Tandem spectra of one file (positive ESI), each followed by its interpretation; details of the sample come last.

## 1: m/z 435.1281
60.9646(19) 123.0462(21) 123.0550(151) 135.1168(18) 147.0445(97)(C9H7O2+) 167.0700(24) 177.0545(73)(C10H9O3+) 181.0493(37) 185.0423(327) 273.1458(295) 299.0551(103)(C16H11O6+) 315.0500(98)(C16H11O7+) 316.0568(19) 331.0807(999)(C17H15O7+) 332.0838(36) 401.9666(19) 403.1033(93)(C20H19O9+) 435.1294(372)(C21H23O10+ (precursor))
Call: Ion formula C21H23O10+; adduct and structure open. (p = 0.93). RT 243 s.

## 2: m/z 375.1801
62.0604(95) 69.0338(45)(C4H5O+) 81.0337(101)(C5H5O+) 85.0284(39) 107.0492(94)(C7H7O+) 109.0283(70)(C6H5O2+) 127.0389(27) 143.0856(47)(C11H11+) 157.1012(55)(C12H13+) 171.0801(53)(C12H11O+) 185.1324(75)(C14H17+) 213.1273(999)(C15H17O+) 214.1308(80) 231.1378(159)(C15H19O2+) 249.1480(25) 357.1693(249)(C21H25O5+) 358.1737(25) 375.1797(110)(C21H27O6+ (precursor))
Call: Ion formula C21H27O6+; adduct and structure open. (p = 0.99). RT 244 s.

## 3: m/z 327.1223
55.0183(124)(C3H3O+) 91.0542(113)(C7H7+) 111.0438(126)(C6H7O2+) 125.0597(162)(C7H9O2+) 133.0283(118)(C8H5O2+) 137.0597(999)(C8H9O2+) 151.0388(237)(C8H7O3+) 153.0552(115)(C8H9O3+) 175.0754(255)(C11H11O2+) 177.0544(120)(C10H9O3+) 203.0698(184)(C12H11O3+) 235.0745(123)(C16H11O2+) 249.0906(242)(C17H13O2+) 267.1008(161)(C17H15O3+) 277.0853(440)(C18H13O3+) 294.0879(195)(C18H14O4+•) 309.1121(231)(C19H17O4+) 327.1224(445)(C19H19O5+ (precursor))
Call: Ion formula C19H19O5+; adduct and structure open. (p = 1.00). RT 245 s.

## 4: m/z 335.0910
147.0437(12)(C9H7O2+) 168.0808(34) 211.0863(67) 247.0741(12) 261.0552(13)(C17H9O3+) 264.0782(51)(C17H12O3+•) 275.0699(62)(C18H11O3+) 276.0775(54)(C18H12O3+•) 277.0494(12)(C17H9O4+) 277.0829(13) 279.1006(27)(C18H15O3+) 288.0410(35) 292.0723(206)(C18H12O4+•) 303.0654(169)(C19H11O4+) 304.0697(42) 307.0957(122)(C19H15O4+) 320.0675(273)(C19H12O5+•) 335.0910(999)(C20H15O5+ (precursor))
Call: Ion formula C20H15O5+; adduct and structure open. (p = 1.00). RT 245 s.

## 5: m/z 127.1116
53.0393(58)(C4H5+) 56.9653(15) 57.0341(40)(C3H5O+) 67.0546(396)(C5H7+) 69.0337(72)(C4H5O+) 69.0704(24) 71.0495(24) 81.0335(187) 81.0700(128)(C6H9+) 83.0858(37) 84.9597(147) 85.9633(24) 97.0287(40) 99.0440(82) 109.0284(159) 109.1011(999)(C8H13+) 110.1045(19) 127.1117(303)(C8H15O+ (precursor))
Call: Ion formula C8H15O+; adduct and structure open. (p = 1.00). RT 246 s.

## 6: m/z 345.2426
81.0701(50)(C6H9+) 95.0859(57)(C7H11+) 97.0648(999)(C6H9O+) 107.0858(48)(C8H11+) 109.0648(827)(C7H9O+) 131.0494(48)(C9H7O+) 137.0596(64)(C8H9O2+) 144.1382(202) 147.0447(52)(C9H7O2+) 191.0699(110)(C11H11O3+) 213.1274(57)(C15H17O+) 267.1005(48) 271.2063(197)(C19H27O+) 295.0952(118) 299.2375(48)(C21H31O+) 313.1058(463) 314.1129(119) 345.2422(542)(C22H33O3+ (precursor))
Call: Likely formula C22H32O3 ([M+H]+, ion C22H33O3+). Likely class: Steroids and steroid derivatives. (p = 0.97). RT 250 s.
Possible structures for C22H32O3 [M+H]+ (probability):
  3-oxo-23,24-bisnor-4-cholenoate, CC(C(=O)O)C1CCC2C3CCC4=CC(=O)CCC4(C)C3CCC12C: 0.28
  Testosterone propionate, CCC(=O)OC1CCC2C3CC=C4CC(=O)CCC4(C)C3CCC12C: 0.10
  CC(O)(C=O)C1CCC2C3CCC4=CC(=O)CCC4(C)C3CCC21C: 0.05
  none of these: 0.57

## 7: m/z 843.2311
109.0281(54)(C6H5O2+) 127.0387(26) 137.0599(17) 145.0283(99)(C9H5O2+) 147.0440(115)(C9H7O2+) 149.0209(76)(C6H6NaO3+) 177.0545(376)(C10H9O3+) 178.0576(21) 199.0360(72)(C10H8NaO3+) 205.0470(111)(C9H10NaO4+) 329.0843(325)(C12H18NaO9+) 343.0786(999)(C16H16NaO7+) 344.0823(75) 451.1576(19) 537.1356(215)(C26H26NaO11+) 538.1415(16) 555.1486(23) 843.2339(78)(C38H44NaO20+ (precursor))
Call: [M+Na]+ of C38H44O20: Smiglaside C (Not validated), COc1cc(C=CC(=O)OCC2OC(CO)(OC3OC(COC(C)=O)C(OC(C)=O)C(O)C3OC(C)=O)C(OC(=O)C=Cc3ccc(O)c(OC)c3)C2O)ccc1O, or an isomer much like it. Likely class: Carboxylic acids and derivatives. (p = 0.92). RT 258 s.
Possible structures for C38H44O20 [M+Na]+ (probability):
  Smiglaside C (Not validated), COc1cc(C=CC(=O)OCC2OC(CO)(OC3OC(COC(C)=O)C(OC(C)=O)C(O)C3OC(C)=O)C(OC(=O)C=Cc3ccc(O)c(OC)c3)C2O)ccc1O: 0.41
  COc1cc(C=CC(=O)OCC2OC(COC(C)=O)(OC3OC(COC(C)=O)C(O)C(O)C3OC(C)=O)C(OC(=O)C=Cc3ccc(O)c(OC)c3)C2O)ccc1O: 0.04
  none of these: 0.55

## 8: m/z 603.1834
145.0285(34) 147.0444(94)(C9H7O2+) 177.0542(215)(C10H9O3+) 187.0366(103)(C9H8NaO3+) 189.0525(110)(C9H10NaO3+) 201.0522(159)(C10H10NaO3+) 218.0550(32) 371.1099(56)(C18H20NaO7+) 375.0854(59)(C22H15O6+) 377.0998(57)(C20H18NaO6+) 378.1071(122)(C20H19NaO6+•) 379.1156(75)(C20H20NaO6+) 390.1082(101) 391.1170(33) 393.0947(245)(C20H18NaO7+) 408.1179(999)(C21H21NaO7+•) 409.1230(191) 603.1838(558)(C31H32NaO11+ (precursor))
Call: Likely formula C31H32O11 ([M+Na]+, ion C31H32NaO11+). Likely class: 2-arylbenzofuran flavonoids. (p = 0.98). RT 259 s.
Possible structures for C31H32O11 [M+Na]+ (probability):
  COc1cc(C(=O)C(CO)Oc2c(OC)cc(C3Oc4c(OC)cc(C=CC=O)cc4C3CO)cc2OC)ccc1O (in silico): 0.16
  none of these: 0.84

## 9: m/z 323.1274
137.0597(206)(C8H9O2+) 161.0597(515)(C10H9O2+) 231.0804(185)(C17H11O+) 235.0752(581)(C16H11O2+) 259.0748(185)(C18H11O2+) 260.0831(147)(C18H12O2+•) 263.0703(999)(C17H11O3+) 263.1061(172)(C18H15O2+) 264.0774(204)(C17H12O3+•) 265.0493(104)(C16H9O4+) 277.0850(185)(C18H13O3+) 280.0728(236)(C17H12O4+•) 291.0650(890) 291.1014(736)(C19H15O3+) 292.0690(134) 295.0958(554)(C18H15O4+) 308.0677(482) 323.1268(368)(C20H19O4+ (precursor))
Call: Ion formula C20H19O4+; adduct and structure open. (p = 1.00). RT 261 s.

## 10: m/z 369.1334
107.0491(189)(C7H7O+) 137.0597(260)(C8H9O2+) 147.0440(999)(C9H7O2+) 151.0391(175)(C8H7O3+) 167.0702(528)(C9H11O3+) 181.0495(452)(C9H9O4+) 187.0754(183)(C12H11O2+) 207.0650(135)(C11H11O4+) 249.0907(144)(C17H13O2+) 277.0853(296)(C18H13O3+) 305.0791(114) 309.1112(262)(C19H17O4+) 322.0831(104)(C19H14O5+•) 337.1064(786)(C20H17O5+) 338.1125(214) 341.1364(116) 351.2151(274) 369.1335(401)(C21H21O6+ (precursor))
Call: Best ion formula, uncertain: C21H21O6+. (p = 0.78). RT 262 s.

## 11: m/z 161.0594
67.0546(51) 79.0543(125)(C6H7+) 81.0700(70) 91.0543(180)(C7H7+) 93.0701(49) 103.0543(114)(C8H7+) 105.0699(999)(C8H9+) 106.0732(46) 115.0541(154)(C9H7+) 118.0410(70) 119.0855(147) 132.0887(60) 133.0647(525)(C9H9O+) 133.1010(179) 144.0807(242) 146.0363(131)(C9H6O2+•) 147.0437(44)(C9H7O2+) 161.0597(397)(C10H9O2+ (precursor))
Call: Ion formula C10H9O2+; adduct and structure open. (p = 1.00). RT 269 s.

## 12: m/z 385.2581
55.0546(222)(C4H7+) 67.0545(336)(C5H7+) 71.0858(361)(C5H11+) 81.0700(284)(C6H9+) 83.0856(338)(C6H11+) 93.0699(221)(C7H9+) 95.0491(287)(C6H7O+) 97.1011(530)(C7H13+) 99.0805(265)(C6H11O+) 107.0855(350)(C8H11+) 109.1012(252)(C8H13+) 125.0960(562)(C8H13O+) 135.1167(201)(C10H15+) 163.1116(600)(C11H15O+) 189.1118(450)(C9H17O4+) 195.1379(206)(C12H19O2+) 275.2000(406)(C18H27O2+) 293.2107(999)(C18H29O3+)
Call: Ion formula C21H37O6+; adduct and structure open. (p = 0.98). RT 271 s.

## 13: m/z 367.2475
67.0545(230)(C5H7+) 71.0856(183) 81.0699(307)(C6H9+) 93.0698(230)(C7H9+) 95.0491(240)(C6H7O+) 95.0855(264)(C7H11+) 107.0856(215)(C8H11+) 109.1012(191)(C8H13+) 119.0854(210)(C9H11+) 121.1012(191)(C9H13+) 125.0962(197)(C8H13O+) 147.0440(513) 163.1118(286)(C11H15O+) 165.1273(216)(C11H17O+) 177.1268(184)(C12H17O+) 275.2001(999)(C18H27O2+) 293.2104(662)(C18H29O3+) 367.2480(668)(C21H35O5+ (precursor))
Call: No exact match. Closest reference: FA 18:2;O3 ([M+H-H2O]+ 311.2217), shifted by +56.0262 (+C3H4O). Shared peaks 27, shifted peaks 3. That gives C21H35O5+. The link is tentative. RT 272 s.

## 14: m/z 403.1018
145.0281(50)(C9H5O2+) 147.0438(128)(C9H7O2+) 167.0702(49)(C9H11O3+) 177.0546(174)(C10H9O3+) 181.0488(49)(C9H9O4+) 234.9142(38) 255.0647(122)(C15H11O4+) 256.0714(119) 284.0667(178)(C16H12O5+•) 299.0545(999)(C16H11O6+) 300.0582(68) 311.0556(47)(C17H11O6+) 312.0615(232)(C17H12O6+•) 315.0484(66) 329.0624(218) 330.0737(308)(C17H14O7+•) 373.0910(42)(C19H17O8+) 403.1003(627)(C20H19O9+ (precursor))
Call: Likely formula C20H18O9 ([M+H]+, ion C20H19O9+). Likely class: Flavonoids. (p = 0.96). RT 273 s.

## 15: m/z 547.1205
107.0488(49)(C7H7O+) 119.0487(59)(C8H7O+) 137.0593(68)(C8H9O2+) 147.0440(657)(C9H7O2+) 148.0473(29) 162.0284(55) 167.0698(59)(C9H11O3+) 177.0539(50)(C10H9O3+) 187.0364(274)(C9H8NaO3+) 201.0520(447)(C10H10NaO3+) 217.0472(60)(C10H10NaO4+) 218.0553(193)(C10H11NaO4+•) 250.0444(99) 351.1220(28) 352.0553(999)(C17H13NaO7+•) 353.0614(179) 383.1484(124) 547.1199(794)(C27H24NaO11+ (precursor))
Call: Likely formula C27H24O11 ([M+Na]+, ion C27H24NaO11+). (p = 0.95). RT 275 s.

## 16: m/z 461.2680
67.0546(208)(C5H7+) 69.0701(217)(C5H9+) 81.0700(254)(C6H9+) 95.0856(430)(C7H11+) 105.0700(222)(C8H9+) 107.0855(344)(C8H11+) 109.1012(735)(C8H13+) 119.0854(239)(C9H11+) 161.1324(199)(C12H17+) 219.1373(300)(C14H19O2+) 231.1379(234)(C15H19O2+) 267.1375(220)(C18H19O2+) 269.1527(229)(C18H21O2+) 307.1685(223)(C21H23O2+) 351.1593(265)(C22H23O4+) 415.2634(425)(C29H35O2+) 443.2567(352)(C30H35O3+) 461.2687(999)(C30H37O4+ (precursor))
Call: Best ion formula, uncertain: C30H37O4+. (p = 0.80). RT 276 s.

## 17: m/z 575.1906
104.1068(36) 119.0493(102)(C8H7O+) 137.0597(71)(C8H9O2+) 147.0440(999)(C9H7O2+) 148.0474(34) 177.0544(40)(C10H9O3+) 221.0806(270)(C12H13O4+) 222.0842(15) 249.0905(47)(C17H13O2+) 277.0852(207)(C18H13O3+) 281.1160(154) 294.0880(155)(C18H14O4+•) 305.0808(43)(C19H13O4+) 309.1110(274)(C19H17O4+) 310.1145(41) 337.1065(247)(C20H17O5+) 338.1100(18) 515.2356(14)
Call: Ion formula C32H31O10+; adduct and structure open. (p = 0.93). RT 277 s.

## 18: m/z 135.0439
53.0391(15) 67.0546(45) 69.0702(11) 79.0544(176)(C6H7+) 81.0700(30) 89.0384(35) 91.0541(56)(C7H7+) 93.0698(177) 95.0489(11) 105.0699(32) 106.0732(13) 107.0491(999)(C7H7O+) 107.0854(184) 108.0524(36) 117.0339(12) 135.0440(555)(C8H7O2+ (precursor))
Call: Ion formula C8H7O2+; adduct and structure open. (p = 1.00). RT 281 s.

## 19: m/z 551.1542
109.0646(34) 137.0597(999)(C8H9O2+) 138.0629(46) 147.0440(189)(C9H7O2+) 148.0472(36) 177.0544(53)(C10H9O3+) 184.0733(77) 213.1264(33) 219.0650(89)(C12H11O4+) 220.0681(54) 221.0799(32) 331.0794(37) 340.0565(47) 355.0810(485)(C19H15O7+) 356.0856(43) 367.0809(138)(C20H15O7+) 491.1332(392)(C27H23O9+) 492.1366(55)
Call: Likely formula C29H26O11 ([M+H]+, ion C29H27O11+). (p = 0.94). RT 282 s.

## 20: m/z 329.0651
137.0595(94) 149.0598(102)(C9H9O2+) 151.0388(84)(C8H7O3+) 153.0182(999)(C7H5O4+) 154.0215(31) 213.0544(202)(C13H9O3+) 241.0494(741)(C14H9O4+) 242.0530(57) 258.0522(83) 269.0442(127)(C15H9O5+) 273.0753(196)(C15H13O5+) 284.0314(26) 286.0465(233)(C15H10O6+•) 301.0702(198)(C16H13O6+) 301.1064(42) 311.0552(44)(C17H11O6+) 314.0419(62) 329.0654(356)(C17H13O7+ (precursor))
Call: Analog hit: 4,6-dihydroxy-2-[(3-hydroxy-4-methoxyphenyl)methylidene]-1-benzofuran-3-one | COc1ccc(C=C2Oc3cc(O)cc(O)c3C2=O)cc1O | [M+H]+ | delta +27.9949 | +CO. (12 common, 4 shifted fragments) Formula C17H12O7, [M+H]+. Treat the relationship as a lead only. RT 282 s.

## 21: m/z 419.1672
129.0702(5) 167.0700(5) 181.0504(6) 193.0879(6) 355.1163(33) 386.7901(5) 387.1415(182)(C19H24NaO7+) 388.1449(11) 401.1588(45) 419.1677(999)(C20H28NaO8+ (precursor))
Call: Likely formula C20H28O8 ([M+Na]+, ion C20H28NaO8+). (p = 0.95). RT 287 s.
Possible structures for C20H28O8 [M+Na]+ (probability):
  Ochuscin G, COc1c(C)c(O)c(C(C)=O)c2c1C1(C)CC(O)(C(C)O)C(O)CC1(OC)O2: 0.26
  none of these: 0.74

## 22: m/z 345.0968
81.0336(27) 89.0386(11) 97.0647(11) 99.0441(44)(C5H7O2+) 109.0284(14) 117.0333(40)(C8H5O+) 127.0391(32) 145.0283(398)(C9H5O2+) 146.0317(19) 149.0599(20) 169.0495(232)(C8H9O4+) 177.0546(999)(C10H9O3+) 178.0580(51) 284.0677(29) 312.0623(43) 313.1057(39) 330.0728(36) 345.0965(191)(C18H17O7+ (precursor))
Call: Best ion formula, uncertain: C18H17O7+. (p = 0.57). RT 288 s.
Possible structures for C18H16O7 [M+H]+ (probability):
  COc1cc(C=CC(=O)Oc2ccc(C(=O)O)cc2OC)ccc1O: 0.24
  COC(=O)c1ccc(OC(=O)C=Cc2ccc(O)c(OC)c2)c(O)c1: 0.12
  none of these: 0.64

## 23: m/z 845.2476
81.0335(23) 99.0440(17) 109.0283(92)(C6H5O2+) 117.0334(23) 127.0386(47)(C6H7O3+) 145.0283(217)(C9H5O2+) 147.0440(19) 169.0495(164)(C8H9O4+) 177.0545(999)(C10H9O3+) 178.0580(49) 285.0752(21) 303.0847(40) 345.0975(21)
Call: Ion formula C40H45O20+; adduct and structure open. Likely class: Carboxylic acids and derivatives. (p = 0.92). RT 289 s.

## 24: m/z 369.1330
93.0698(46)(C7H9+) 147.0440(66)(C9H7O2+) 167.0701(45)(C9H11O3+) 229.0751(88) 241.1105(51) 248.0816(45) 265.0850(116)(C17H13O3+) 269.1060(94) 277.2142(46) 291.1017(162)(C19H15O3+) 294.0874(55) 307.0952(41)(C19H15O4+) 309.1118(150)(C19H17O4+) 319.0959(112)(C20H15O4+) 337.1067(999)(C20H17O5+) 338.1117(160) 351.1836(63) 369.1326(231)(C21H21O6+ (precursor))
Call: Ion formula C21H21O6+; adduct and structure open. (p = 0.99). RT 293 s.

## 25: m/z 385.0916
107.0491(17)(C7H7O+) 167.0702(25)(C9H11O3+) 231.0653(15)(C13H11O4+) 255.0657(16)(C15H11O4+) 256.0731(16)(C15H12O4+•) 275.2000(11) 284.0683(22)(C16H12O5+•) 287.0548(15)(C15H11O6+) 299.0546(77)(C16H11O6+) 313.0691(25) 315.0488(24)(C16H11O7+) 315.0855(75)(C17H15O6+) 316.0565(15)(C16H12O7+•) 329.0651(19)(C17H13O7+) 331.0811(103)(C17H15O7+) 341.0656(104)(C18H13O7+) 357.0967(11)(C19H17O7+) 385.0916(999)(C20H17O8+ (precursor))
Call: Best ion formula, uncertain: C20H17O8+. (p = 0.77). RT 297 s.
Possible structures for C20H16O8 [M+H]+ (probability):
  COc1cc(O)c2c(=O)c3c(OC)cc4c(c3oc2c1OC)C1C=COC1O4: 0.11
  none of these: 0.89

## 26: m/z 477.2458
67.0547(11) 315.1927(999)(C18H28NaO3+) 316.1967(109) 477.2456(325)(C24H38NaO8+ (precursor))
Call: Likely formula C24H38O8 ([M+Na]+, ion C24H38NaO8+). (p = 0.99). RT 299 s.

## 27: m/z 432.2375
69.0339(41)(C4H5O+) 91.0542(28) 103.9299(24) 105.0698(999)(C8H9+) 106.0729(38) 119.0491(47)(C8H7O+) 121.0646(244)(C8H9O+) 133.1006(27) 147.0440(550)(C9H7O2+) 147.0645(39) 148.0480(23) 178.0268(23) 239.0214(27) 257.0327(28) 291.0787(25) 404.2073(24)
Call: Likely formula C24H30O6 ([M+NH4]+, ion C24H34NO6+). (p = 0.93). RT 306 s.

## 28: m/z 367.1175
81.0699(43)(C6H9+) 147.0440(203)(C9H7O2+) 218.0724(54) 246.0672(46) 247.0754(65)(C17H11O2+) 261.0909(145)(C18H13O2+) 264.0779(69) 277.0850(43)(C18H13O3+) 278.0925(58) 289.0854(207)(C19H13O3+) 292.0724(80) 293.0803(47)(C18H13O4+) 307.0955(180)(C19H15O4+) 308.1024(55) 317.0807(125)(C20H13O4+) 335.0910(999)(C20H15O5+) 336.0953(129) 367.1178(136)(C21H19O6+ (precursor))
Call: Ion formula C21H19O6+; adduct and structure open. (p = 0.99). RT 312 s.

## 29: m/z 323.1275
97.1011(170) 109.1012(138)(C8H13+) 123.0802(200)(C8H11O+) 125.0963(126)(C8H13O+) 137.0597(144)(C8H9O2+) 149.0597(999)(C9H9O2+) 161.0595(525)(C10H9O2+) 173.1173(198) 219.0797(120)(C16H11O+) 247.0749(158)(C17H11O2+) 259.0744(185)(C18H11O2+) 260.0829(125)(C18H12O2+•) 263.1058(149)(C18H15O2+) 277.0848(188)(C18H13O3+) 287.1642(171) 291.1009(579)(C19H15O3+) 305.1746(167) 323.1275(339)(C20H19O4+ (precursor))
Call: Ion formula C20H19O4+; adduct and structure open. (p = 0.99). RT 317 s.

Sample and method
Source given for the study: C57BL/6N
Instrument: Q Exactive
Latitude and longitude as deposited: 42.06 N, 87.67 W
Time: pre sleep deprivation
Material: rodent bedding
Extract: methanol-water (1:1)
Method: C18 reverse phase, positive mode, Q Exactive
Project: ONR Primary - Stool
Keywords: sleep, GNPS, ONR, Stool, Metabolomics
